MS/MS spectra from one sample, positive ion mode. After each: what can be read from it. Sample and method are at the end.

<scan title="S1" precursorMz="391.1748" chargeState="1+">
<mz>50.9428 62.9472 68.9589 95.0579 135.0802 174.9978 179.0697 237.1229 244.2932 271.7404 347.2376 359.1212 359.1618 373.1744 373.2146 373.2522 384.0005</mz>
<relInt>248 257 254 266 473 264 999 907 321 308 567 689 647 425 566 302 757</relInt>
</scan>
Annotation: Unassigned. RT 4.7 min.

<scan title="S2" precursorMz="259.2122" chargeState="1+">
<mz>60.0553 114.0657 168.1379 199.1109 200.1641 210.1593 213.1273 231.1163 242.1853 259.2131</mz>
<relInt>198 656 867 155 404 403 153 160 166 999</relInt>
<assignment>"" "C4H8N3O+" "C10H18NO+" "" "C11H22NO2+" "C11H20N3O+" "" "" "C12H24N3O2+" "C12H27N4O2+ precursor"</assignment>
</scan>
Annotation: C12H27N4O2+; most likely C12H26N4O2 as [M+H]+. No structure assigned. RT 4.6 min.

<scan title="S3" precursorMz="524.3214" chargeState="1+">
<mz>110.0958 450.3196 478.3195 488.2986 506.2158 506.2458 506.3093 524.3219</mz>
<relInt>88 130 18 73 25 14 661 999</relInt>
<assignment>"C7H12N+" "C26H44NO5+" "" "C28H42NO6+" "" "" "C28H44NO7+" "C28H46NO8+ precursor"</assignment>
</scan>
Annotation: C28H46NO8+; most likely C28H45NO8 as [M+H]+. No structure assigned. RT 4.9 min.
Possible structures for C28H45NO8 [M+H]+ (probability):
CC1CCC2N(C1)CC1C(C(O)C(O)C3(O)C1CC14OC5(CO)C(O)CCC1(C)C5CC(O)C34)C2(C)O, p=0.10
CC1CCC2N(C1)CC1C(C(O)C(O)C3(O)C1CC14OCC5(O)C(O)CCC1(C)C5CC(O)C34)C2(C)O (in silico), p=0.07
COC1CCC2(C)C3CCC4C5(O)CC(O)C6(O)C(CN7CC(C)CCC7C6(C)O)C5(O)CC42OC13O, p=0.05
none of these, p=0.78

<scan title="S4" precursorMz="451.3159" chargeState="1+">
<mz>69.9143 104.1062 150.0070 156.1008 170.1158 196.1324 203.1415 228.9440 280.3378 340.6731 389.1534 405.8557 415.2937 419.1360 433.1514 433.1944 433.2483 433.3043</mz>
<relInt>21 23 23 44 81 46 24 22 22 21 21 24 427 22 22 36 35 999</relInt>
<assignment>"" "" "" "C8H14NO2+" "C9H16NO2+" "C11H18NO2+" "" "" "" "" "" "" "C25H39N2O3+" "" "" "" "" "C25H41N2O4+"</assignment>
</scan>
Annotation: Ion formula C25H43N2O5+; adduct and structure open. RT 4.4 min.

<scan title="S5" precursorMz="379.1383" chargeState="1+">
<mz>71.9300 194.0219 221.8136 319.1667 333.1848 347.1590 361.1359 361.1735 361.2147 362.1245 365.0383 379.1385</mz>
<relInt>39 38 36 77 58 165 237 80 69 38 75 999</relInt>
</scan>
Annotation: Not annotated. RT 4.3 min.

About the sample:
Source given for the study: environmental samples
Acquired on: LTQ Orbitrap Elite
Sample metadata: material: seawater dissolved organic matter; method: positive mode DDA LC-MS/MS, LTQ Orbitrap Elite; setting: coastal pier, diel sampling; extract: PPL solid-phase extraction
Study: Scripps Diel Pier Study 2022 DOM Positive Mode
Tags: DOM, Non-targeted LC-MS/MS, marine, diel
